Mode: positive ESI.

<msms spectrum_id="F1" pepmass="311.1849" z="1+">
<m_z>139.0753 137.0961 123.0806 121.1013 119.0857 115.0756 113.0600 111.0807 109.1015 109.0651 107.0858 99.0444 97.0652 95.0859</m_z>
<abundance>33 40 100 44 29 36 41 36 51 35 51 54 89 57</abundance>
<ann>"C8H11O2+" "" "" "" "C9H11+" "C6H11O2+" "C6H9O2+" "C7H11O+" "C8H13+" "C7H9O+" "C8H11+" "C5H7O2+" "C6H9O+" "C7H11+"</ann>
</msms>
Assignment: Composition C17H27O5+; not identified further. (p = 0.93). Retention time: 8.0 min.

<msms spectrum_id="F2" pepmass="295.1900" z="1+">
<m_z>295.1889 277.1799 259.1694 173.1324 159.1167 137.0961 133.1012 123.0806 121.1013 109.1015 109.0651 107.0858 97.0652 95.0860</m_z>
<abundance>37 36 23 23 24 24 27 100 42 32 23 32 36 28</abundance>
<ann>"precursor" "C17H25O3+ (H2O lost)" "C17H23O2+ (2 H2O lost)" "C13H17+" "C12H15+" "" "" "" "" "C8H13+" "C7H9O+" "C8H11+" "C6H9O+" "C7H11+"</ann>
</msms>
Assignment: Composition C17H27O4+; not identified further. (p = 0.99). Retention time: 8.0 min.

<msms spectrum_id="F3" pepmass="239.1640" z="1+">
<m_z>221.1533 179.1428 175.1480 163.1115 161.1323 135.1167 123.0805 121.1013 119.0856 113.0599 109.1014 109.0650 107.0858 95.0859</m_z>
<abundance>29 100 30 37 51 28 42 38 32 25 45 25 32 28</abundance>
<ann>"C14H21O2+ (H2O lost)" "C12H19O+ (C2H4O2 lost)" "C13H19+ (CH2O2 + H2O lost)" "C11H15O+ (C3H8O2 lost)" "C12H17+ (C2H6O3 lost)" "" "" "" "C9H11+" "C6H9O2+" "C8H13+" "C7H9O+" "C8H11+" "C7H11+"</ann>
</msms>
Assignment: Composition C14H23O3+; not identified further. (p = 1.00). Retention time: 7.9 min.

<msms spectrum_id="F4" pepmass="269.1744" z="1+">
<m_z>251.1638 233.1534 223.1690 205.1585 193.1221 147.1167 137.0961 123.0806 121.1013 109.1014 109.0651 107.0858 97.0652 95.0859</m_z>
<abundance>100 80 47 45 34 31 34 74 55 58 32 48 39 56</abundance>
<ann>"C15H23O3+ (H2O lost)" "C15H21O2+ (2 H2O lost)" "C14H23O2+ (CH2O2 lost)" "C14H21O+ (CH2O2 + H2O lost)" "C12H17O2+ (C3H8O2 lost)" "" "" "" "" "C8H13+" "C7H9O+" "C8H11+" "C6H9O+" "C7H11+"</ann>
</msms>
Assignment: Level 3: related to the [M+H-H2O]+ ion of Dihydroartemisinin, CC1CCC2C(C)C(O)OC3OC4(C)CCC1C32OO4, with +H2 (+2.0157 Da). That gives C15H25O4+. Likely change: two more hydrogens (a reduced form). The scaffold is a hypothesis. Retention time: 8.0 min.

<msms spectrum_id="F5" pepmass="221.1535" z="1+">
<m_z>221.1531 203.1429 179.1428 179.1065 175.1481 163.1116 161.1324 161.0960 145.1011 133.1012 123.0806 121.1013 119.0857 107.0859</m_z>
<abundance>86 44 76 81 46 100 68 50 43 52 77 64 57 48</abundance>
<ann>"precursor" "C14H19O+ (H2O lost)" "C12H19O+ (C2H2O lost)" "C11H15O2+ (C3H6 lost)" "C13H19+ (CH2O2 lost)" "C11H15O+ (C3H6O lost)" "C12H17+ (C2H4O2 lost)" "C11H13O+ (C3H8O lost)" "C11H13+ (C3H8O2 lost)" "" "" "" "C9H11+" "C8H11+"</ann>
</msms>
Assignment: Composition C14H21O2+; not identified further. (p = 1.00). Retention time: 7.9 min.

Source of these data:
Source given for the study: environmental samples
Mass spectrometer: Q Exactive
Sample: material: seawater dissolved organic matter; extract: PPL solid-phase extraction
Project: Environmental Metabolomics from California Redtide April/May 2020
